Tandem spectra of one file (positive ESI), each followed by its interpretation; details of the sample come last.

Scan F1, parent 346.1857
{"mass_to_charge": [85.0289,107.0494,108.0527,114.0915,127.0390,145.0494,149.0960,211.0751,225.0907,228.1592,245.1855,253.0854,275.1041,327.2268], "h": [17,100,9,17,6,6,36,39,5,6,5,7,5,6], "assignment": ["C4H5O2+","C7H7O+","","","C6H7O3+","C6H9O4+","C10H13O+ loss of C6H15NO6","","","C12H22NO3+ loss of C4H6O4","","","",""]}
Assignment: C16H28NO7+; most likely C16H24O7 as [M+NH4]+. No structure assigned. Retention 2.2 min.
Possible structures for C16H24O7 [M+NH4]+ (probability): 46% Rhododendrin, CC(CCc1ccc(O)cc1)OC1OC(CO)C(O)C(O)C1O; 17% CC(O)CCc1ccc(OC2OC(CO)C(O)C(O)C2O)cc1; 37% none of these

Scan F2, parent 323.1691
{"mass_to_charge": [111.0443,114.0915,129.0547,152.1069,155.0701,173.0808,176.1068,194.1174,199.0962,217.1069,218.1102,241.0857,297.1481,307.1303], "h": [26,22,8,24,43,57,9,43,8,100,14,7,7,10], "assignment": ["C6H7O2+","","C6H9O3+ loss of C8H18O5","","C8H11O3+ loss of C6H16O5","C8H13O4+ loss of C6H14O4","","","","C10H17O5+ loss of C4H10O3","","","",""]}
Assignment: Composition C14H27O8+; not identified further. Class: Fatty Acyls. Retention 2.3 min.

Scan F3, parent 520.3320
{"mass_to_charge": [87.0446,89.0602,90.0635,133.0859,134.0892,177.1120,503.3060], "h": [9,100,5,70,5,21,10], "assignment": ["C4H7O2+","C4H9O2+ from *CCOCCO","","C6H13O3+ from *CCOCCOCCO","","C8H17O4+ from *CCOCCOCCOCCO","C22H47O12+ loss of NH3"]}
Assignment: Neutral formula C22H46O12 ([M+NH4]+); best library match undecaethylene glycol, SMILES OCCOCCOCCOCCOCCOCCOCCOCCOCCOCCOCCO. Regioisomers cannot be ruled out by MS2. Retention 2.4 min.

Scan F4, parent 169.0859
{"mass_to_charge": [79.0548,81.0704,93.0703,95.0859,105.0702,107.0858,109.0650,111.0444,111.0807,123.0806,125.0597,125.0961,151.0753,169.0860], "h": [36,49,12,100,24,12,27,11,26,97,10,12,21,12], "assignment": ["C6H7+ loss of C3H6O3","C6H9+ loss of C3H4O3","C7H9+ loss of C2H4O3","C7H11+ loss of C2H2O3","C8H9+ loss of CH2O2 + H2O","C8H11+ loss of CH2O3","C7H9O+ loss of C2H4O2","C6H7O2+ loss of C3H6O","C7H11O+ loss of C2H2O2","","C7H9O2+ loss of C2H4O","","C9H11O2+ loss of H2O","precursor"]}
Assignment: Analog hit: Terrein | CCCC1CC(=O)C(=O)C1=O | [M+H]+ | delta +14.0157 | +CH2. Ion C9H13O3+, neutral C9H12O3. The link is tentative. Retention 2.1 min.

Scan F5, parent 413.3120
{"mass_to_charge": [114.0915,115.0949,131.1179,226.1910,227.1751,228.1591,244.2017,340.2574,341.2405,413.3116], "h": [100,6,6,6,18,12,9,7,8,32], "assignment": ["C6H12NO+","","C6H15N2O+","C12H24N3O+ loss of C9H17NO3","C12H23N2O2+ loss of C9H18N2O2","C12H22NO3+ loss of C9H19N3O","C12H26N3O2+ loss of C9H15NO2","","","precursor"]}
Assignment: Ion formula probably C21H41N4O4+. Retention 2.3 min.

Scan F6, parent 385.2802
{"mass_to_charge": [87.0445,89.0601,96.0811,114.0915,115.0948,209.1646,226.1911,227.1750,322.2483,323.2515,340.2589,341.2618,357.2852,385.2803], "h": [7,7,7,100,7,15,7,18,35,9,52,13,8,23], "assignment": ["C4H7O2+","","C6H10N+","C6H12NO+","","C12H21N2O+ loss of C7H16N2O3","C12H24N3O+ loss of C7H13NO3","C12H23N2O2+ loss of C7H14N2O2","C18H32N3O2+ loss of CH5NO2","","C18H34N3O3+ loss of CH3NO","","C18H37N4O3+ loss of CO","precursor"]}
Assignment: C19H37N4O4+; most likely C19H36N4O4 as [M+H]+. No structure assigned. Retention 2.1 min.
Possible structures for C19H36N4O4 [M+H]+ (probability): 13% NC(=O)CCCCCNC(=O)CCCCCNC(=O)CCCCCNC=O (in silico); 87% none of these

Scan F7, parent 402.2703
{"mass_to_charge": [87.0446,89.0602,114.0916,123.0442,133.0859,134.0892,167.0699,177.1121,239.1488,327.2013,385.2428], "h": [10,100,17,5,68,4,4,17,5,4,13], "assignment": ["C4H7O2+","C4H9O2+","","C7H7O2+","C6H13O3+","","C9H11O3+","C8H17O4+","C10H23O6+ loss of C7H17NO3","C14H31O8+ loss of C3H9NO","C17H37O9+ loss of NH3"]}
Assignment: C17H40NO9+; most likely C17H36O9 as [M+NH4]+. No structure assigned. Retention 2.2 min.
Possible structures for C17H36O9 [M+NH4]+ (probability): 10% COCCOCCOCCOCCOCCOCCOCCOCCO; 4% CC(O)COCCOCCOCCOCCOCCOCCOCCO; 3% OCCCOCCOCCOCCOCCOCCOCCOCCO (in silico); 83% none of these

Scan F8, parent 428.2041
{"mass_to_charge": [86.0969,87.0445,104.1073,105.1106,114.0915,124.9999,184.0732,185.0767,410.1933,428.2038], "h": [15,4,82,5,12,6,100,6,7,24], "assignment": ["C5H12N+","C4H7O2+","C5H14NO+","","C6H12NO+","C2H6O4P+","C5H15NO4P+","","C17H33NO8P+ loss of H2O","precursor"]}
Assignment: [M+H]+ of LPC 9:1;O2, C17H34NO9P. Retention 2.3 min.

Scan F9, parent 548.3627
{"mass_to_charge": [85.0289,87.0446,89.0602,131.0704,133.0859,134.0890,177.1120,181.0495,221.1376,249.1118,320.1016,503.3058,504.3095,548.3651], "h": [5,18,100,5,79,7,28,6,5,7,7,15,6,11], "assignment": ["C4H5O2+","C4H7O2+","C4H9O2+","C6H11O3+","C6H13O3+","","C8H17O4+","C9H9O4+","C10H21O5+","C14H17O4+","","C22H47O12+ loss of C2H7N","","precursor"]}
Assignment: C24H54NO12+; most likely C24H50O12 as [M+NH4]+. No structure assigned. Class: Organooxygen compounds. Retention 2.4 min.
Possible structures for C24H50O12 [M+NH4]+ (probability): 13% CCOCCOCCOCCOCCOCCOCCOCCOCCOCCOCCOCCO (in silico); 87% none of these

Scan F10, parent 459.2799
{"mass_to_charge": [87.0446,89.0602,90.0634,133.0860,134.0892,177.1120], "h": [8,100,5,56,5,12], "assignment": ["C4H7O2+","C4H9O2+","","C6H13O3+","","C8H17O4+"]}
Assignment: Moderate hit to decaethylene glycol, OCCOCCOCCOCCOCCOCCOCCOCCOCCOCCO; C20H42O11 as [M+H]+. The formula is firmer than the structure. Retention 2.3 min.

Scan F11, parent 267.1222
{"mass_to_charge": [114.0915,129.0699,131.0855,159.0802,161.0959,180.1015,187.0751,189.0909,204.0778,219.1012,231.1013,246.1484,249.1117,250.1150], "h": [17,5,8,17,5,5,16,8,7,5,6,5,100,20], "assignment": ["","C10H9+ loss of C4H10O5","C10H11+ loss of C4H8O5","C11H11O+ loss of C3H8O4","C11H13O+ loss of C3H6O4","","C12H11O2+ loss of C2H8O3","C12H13O2+ loss of C2H6O3","","C13H15O3+ loss of CH4O2","C14H15O3+ loss of 2 H2O","","C14H17O4+ loss of H2O",""]}
Assignment: C14H19O5+; most likely C14H18O5 as [M+H]+. No structure assigned. Retention 2.4 min.

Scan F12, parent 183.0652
{"mass_to_charge": [95.0495,96.0528,123.0441,124.0473,125.0596,140.0466,153.0544,154.0622,155.0700,183.0650], "h": [71,5,100,9,12,27,25,7,36,9], "assignment": ["C6H7O+ loss of C3H4O3","","C7H7O2+ loss of C2H4O2","","C7H9O2+ loss of C2H2O2","C7H8O3+•","C8H9O3+ loss of CH2O","","C8H11O3+ loss of CO","precursor"]}
Assignment: C9H11O4+; most likely C9H10O4 as [M+H]+. No structure assigned. Retention 2.3 min.
Possible structures for C9H10O4 [M+H]+ (probability): 29% Syringaldehyde, COc1cc(C=O)cc(OC)c1O; 3% 5-hydroxy-2,4-dimethoxybenzaldehyde, COc1cc(OC)c(C=O)cc1O; 3% 4-hydroxy-2,5-dimethoxybenzaldehyde, COc1cc(C=O)c(OC)cc1O; 65% none of these

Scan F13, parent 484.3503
{"mass_to_charge": [96.0811,114.0915,115.0948,128.0706,131.1179,227.1751,228.1591,228.1790,244.2016,340.2589,341.2644,357.2855,467.3229,484.3491], "h": [10,100,8,10,8,48,11,8,11,45,11,11,22,36], "assignment": ["C6H10N+","C6H12NO+","","C6H10NO2+","C6H15N2O+","C12H23N2O2+","C12H22NO3+","","C12H26N3O2+","C18H34N3O3+ loss of C6H12N2O2","","C18H37N4O3+ loss of C6H9NO2","C24H43N4O5+ loss of NH3","precursor"]}
Assignment: C24H46N5O5+; most likely C24H45N5O5 as [M+H]+. No structure assigned. Retention 2.2 min.
Possible structures for C24H45N5O5 [M+H]+ (probability): 19% NC(=O)CCCCCNC(=O)CCCCCNC(=O)CCCCCNC(=O)CCCCC(N)=O (in silico); 81% none of these

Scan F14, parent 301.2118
{"mass_to_charge": [114.0915,115.0948,132.1019,228.1591,301.2118], "h": [100,8,5,11,11], "assignment": ["C6H12NO+ loss of C9H17NO3","","C6H14NO2+ loss of C9H15NO2","C12H22NO3+ loss of C3H7NO","precursor"]}
Assignment: Composition C15H29N2O4+; not identified further. Class: Fatty Acyls. Retention 2.3 min.

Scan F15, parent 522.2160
{"mass_to_charge": [85.0289,97.0287,99.0455,103.0393,109.0287,127.0390,145.0494,163.0601,181.0857,199.0962,209.0804,265.1067,289.1081,307.1197], "h": [56,19,19,74,13,100,62,36,58,33,13,14,20,16], "assignment": ["C4H5O2+","C5H5O2+","","C4H7O3+","C6H5O2+","C6H7O3+","C6H9O4+","C6H11O5+","C10H13O3+","C10H15O4+","C11H13O4+","C14H17O5+","",""]}
Assignment: C22H36NO13+; most likely C22H32O13 as [M+NH4]+. No structure assigned. Retention 2.1 min.

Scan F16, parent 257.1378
{"mass_to_charge": [95.0496,97.0652,99.0444,101.0601,105.0702,111.0807,112.0760,114.0915,133.0647,137.0596,165.0908,205.1221,223.1324,257.1364], "h": [17,15,16,13,20,18,15,71,66,100,42,15,15,12], "assignment": ["C6H7O+ loss of C7H14O4","C6H9O+ loss of C7H12O4","C5H7O2+ loss of C8H14O3","C5H9O2+ loss of C8H12O3","C8H9+ loss of C5H12O5","C7H11O+ loss of C6H10O4","","","C9H9O+ loss of C4H12O4","C8H9O2+ loss of C5H12O3","C10H13O2+ loss of C3H8O3","","","precursor"]}
Assignment: C13H21O5+; most likely C13H20O5 as [M+H]+. No structure assigned. Retention 2.1 min.
Possible structures for C13H20O5 [M+H]+ (probability): 17% 2-[4-(3-Hydroxypropyl)-2-methoxyphenoxy]-1,3-propanediol, COc1cc(CCCO)ccc1OC(CO)CO; 83% none of these

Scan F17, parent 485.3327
{"mass_to_charge": [96.0812,114.0916,115.0949,131.1179,209.1646,226.1911,227.1752,228.1593,244.2016,340.2589,341.2445,467.3223,468.3218,485.3329], "h": [6,100,7,8,9,6,45,28,10,42,10,20,8,32], "assignment": ["C6H10N+","C6H12NO+","","C6H15N2O+","C12H21N2O+","C12H24N3O+","C12H23N2O2+","C12H22NO3+","C12H26N3O2+","C18H34N3O3+ loss of C6H11NO3","C18H33N2O4+ loss of C6H12N2O2","C24H43N4O5+ loss of H2O","","precursor"]}
Assignment: C24H45N4O6+; most likely C24H44N4O6 as [M+H]+. No structure assigned. Retention 2.4 min.

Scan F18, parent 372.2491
{"mass_to_charge": [114.0916,115.0949,131.1179,227.1752,228.1591,228.1791,244.2016,354.2383,355.2390,372.2488], "h": [100,8,8,81,21,13,4,23,5,17], "assignment": ["C6H12NO+","","C6H15N2O+","C12H23N2O2+ loss of C6H11NO3","C12H22NO3+ loss of C6H12N2O2","","C12H26N3O2+ loss of C6H8O3","C18H32N3O4+ loss of H2O","","precursor"]}
Assignment: Ion formula probably C18H34N3O5+. Retention 2.1 min.

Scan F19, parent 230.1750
{"mass_to_charge": [83.0861,111.0807,114.0915,166.1589,175.0964,184.1695,185.1729,213.1114,230.1747], "h": [10,6,6,8,10,100,15,5,11], "assignment": ["C6H11+ loss of C6H13NO3","C7H11O+ loss of C5H13NO2","C6H12NO+ loss of C6H12O2","C11H20N+ loss of CH2O2 + H2O","","C11H22NO+ loss of CH2O2","","","precursor"]}
Assignment: C12H24NO3+; most likely C12H23NO3 as [M+H]+. No structure assigned. Retention 2.3 min.

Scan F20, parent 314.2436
{"mass_to_charge": [114.0916,115.0949,131.1179,149.0596,227.1751,244.2016,314.2431], "h": [100,7,7,9,12,5,20], "assignment": ["C6H12NO+","","C6H15N2O+ loss of C10H17NO2","C9H9O2+ loss of C7H23N3O","C12H23N2O2+ loss of C4H9NO","C12H26N3O2+ loss of C4H6O","precursor"]}
Assignment: C16H32N3O3+; most likely C16H31N3O3 as [M+H]+. No structure assigned. Retention 2.2 min.

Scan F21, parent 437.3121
{"mass_to_charge": [114.0915,131.1178,152.1068,176.1068,193.1334,194.1174,195.1208,226.1911,227.1750,228.1591,244.2016,306.2171,420.2848,437.3113], "h": [67,10,60,23,11,100,13,11,30,14,15,7,7,66], "assignment": ["C6H12NO+","C6H15N2O+","C9H14NO+","C11H14NO+","C11H17N2O+","C11H16NO2+","","C12H24N3O+","C12H23N2O2+","C12H22NO3+","C12H26N3O2+ loss of C11H15NO2","C17H28N3O2+ loss of C6H13NO2","C23H38N3O4+ loss of NH3","precursor"]}
Assignment: C23H41N4O4+; most likely C23H40N4O4 as [M+H]+. No structure assigned. Retention 2.3 min.

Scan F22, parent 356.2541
{"mass_to_charge": [89.0602,95.0496,96.0812,114.0916,115.0949,131.1179,208.1331,227.1752,228.1790,338.2434,339.2489,356.2540], "h": [5,4,6,100,9,7,21,10,4,26,6,7], "assignment": ["","C6H7O+","C6H10N+","C6H12NO+","","C6H15N2O+","C12H18NO2+ loss of C6H16N2O2","C12H23N2O2+ loss of C6H11NO2","","C18H32N3O3+ loss of H2O","","precursor"]}
Assignment: C18H34N3O4+; most likely C18H33N3O4 as [M+H]+. No structure assigned. Retention 2.1 min.
Possible structures for C18H33N3O4 [M+H]+ (probability): 23% CC(=O)CCCC(=O)NCCCCCC(=O)NCCCCCC(N)=O (in silico); 77% none of these

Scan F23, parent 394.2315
{"mass_to_charge": [87.0446,114.0916,209.0784,266.1834,267.1870,278.1606,361.2283,376.2196,377.2063,378.2379,394.2308], "h": [1,1,1,14,2,2,1,1,1,2,100], "assignment": ["C4H7O2+","C6H12NO+","C9H14NaO4+ loss of C9H19N3O","C12H25N3NaO2+ loss of C6H8O3","","","","C18H31N3NaO4+ loss of H2O","C18H30N2NaO5+ loss of NH3","","precursor"]}
Assignment: Composition C18H33N3NaO5+; not identified further. Retention 2.1 min.

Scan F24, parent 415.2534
{"mass_to_charge": [87.0446,89.0602,90.0635,114.0916,133.0860,134.0892,177.1120], "h": [6,100,5,4,60,5,14], "assignment": ["C4H7O2+","C4H9O2+","","","C6H13O3+","","C8H17O4+"]}
Assignment: C18H38O10, [M+H]+: Nonaethylene glycol or an isomer (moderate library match). OCCOCCOCCOCCOCCOCCOCCOCCOCCO. Retention 2.2 min.

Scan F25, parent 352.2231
{"mass_to_charge": [98.0604,110.0604,114.0915,142.0861,152.1069,153.1104,159.1126,166.1226,176.1068,193.1337,194.1175,195.1207,336.2641,352.2223], "h": [9,8,55,5,77,8,8,5,27,8,100,14,11,34], "assignment": ["C5H8NO+","C6H8NO+","C6H12NO+","C7H12NO2+","C9H14NO+","","C7H15N2O2+ loss of C11H15NO2","C10H16NO+ loss of C8H14N2O3","C11H14NO+ loss of C7H16N2O3","C11H17N2O+ loss of C7H13NO3","C11H16NO2+ loss of C7H14N2O2","","","precursor"]}
Assignment: Ion formula probably C18H30N3O4+. Retention 2.3 min.

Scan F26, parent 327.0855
{"mass_to_charge": [114.0915,115.0948,123.0441,147.0439,163.0388,165.0547,175.0388,176.0422,177.0549,189.0544,205.0493,217.0493,309.0752,327.0859], "h": [59,4,12,17,17,4,100,14,9,8,16,6,5,42], "assignment": ["","","C7H7O2+","C9H7O2+ loss of C9H8O4","C9H7O3+ loss of C9H8O3","C9H9O3+ loss of C9H6O3","C10H7O3+ loss of C8H8O3","","C10H9O3+ loss of C8H6O3","C11H9O3+ loss of C7H6O3","C11H9O4+ loss of C7H6O2","C12H9O4+ loss of C6H6O2","C18H13O5+ loss of H2O","precursor"]}
Assignment: Composition C18H15O6+; not identified further. Retention 2.4 min.

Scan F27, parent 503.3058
{"mass_to_charge": [87.0446,89.0602,90.0634,133.0859,134.0892,177.1119,181.0494], "h": [10,100,5,58,4,14,7], "assignment": ["C4H7O2+","C4H9O2+ from *CCOCCO","","C6H13O3+ from *CCOCCOCCO","","C8H17O4+ from *CCOCCOCCOCCO",""]}
Assignment: undecaethylene glycol, C22H46O12, [M+H]+, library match (level 2). SMILES OCCOCCOCCOCCOCCOCCOCCOCCOCCOCCOCCO. Retention 2.4 min.

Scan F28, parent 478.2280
{"mass_to_charge": [85.0289,87.0445,97.0288,107.0494,115.0391,133.0495,145.0494,149.0596,149.0959,150.0761,173.0959,191.1064,203.0700,245.1169], "h": [36,44,63,83,100,76,14,40,38,17,16,15,14,12], "assignment": ["C4H5O2+","C4H7O2+","C5H5O2+","C7H7O+","C5H7O3+","C5H9O4+","C6H9O4+","C9H9O2+","C10H13O+","C5H12NO4+","C12H13O+","C12H15O2+","C12H11O3+","C15H17O3+"]}
Assignment: [M+NH4]+ of C21H32O11; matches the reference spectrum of C1(O)(CO)COC(OCC2OC(OC(C)CCc3ccc(O)cc3)C(O)C(O)C2O)C1O. A positional isomer or stereoisomer could give the same spectrum. Retention 2.2 min.

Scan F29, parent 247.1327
{"mass_to_charge": [95.0496,114.0915,119.0857,123.0805,131.0856,140.1069,145.1011,159.0804,187.1116,189.0909,199.1116,211.1118,229.1222,247.1326], "h": [61,70,41,67,48,76,45,75,35,35,100,43,41,96], "assignment": ["C6H7O+ loss of C9H12O2","","C9H11+ loss of C6H8O3","","C10H11+ loss of C5H8O3","","C11H13+ loss of C4H6O3","C11H11O+ loss of C4H8O2","C13H15O+ loss of C2H4O2","C12H13O2+ loss of C3H6O","C14H15O+ loss of CH4O2","C15H15O+ loss of 2 H2O","C15H17O2+ loss of H2O","precursor"]}
Assignment: Composition C15H19O3+; not identified further. May be an in-source fragment. Retention 2.1 min.

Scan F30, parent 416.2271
{"mass_to_charge": [81.0704,84.0813,99.0444,102.0916,114.0915,115.0391,123.1169,145.0493,159.0650,202.1072,203.1105,216.1228,217.1262,416.2273], "h": [15,11,10,11,9,10,49,20,23,100,13,92,14,75], "assignment": ["C6H9+","C5H10N+","C5H7O2+","C5H12NO+","C6H12NO+","C5H7O3+","C9H15+","C6H9O4+","C7H11O4+","C9H16NO4+","","C10H18NO4+","","precursor"]}
Assignment: C20H34NO8+; most likely C20H33NO8 as [M+H]+. No structure assigned. Retention 2.2 min.

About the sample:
Species named by the depositors: Bike
MS platform: Q Exactive
Study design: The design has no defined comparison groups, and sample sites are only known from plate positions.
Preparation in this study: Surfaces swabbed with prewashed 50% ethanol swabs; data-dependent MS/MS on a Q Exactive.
Setting: bike and helmet surfaces
Extract: 50% ethanol swab
Material: swab of bike, helmet or lock surface
Dataset: Wide MS Course Human Habitat Group 1
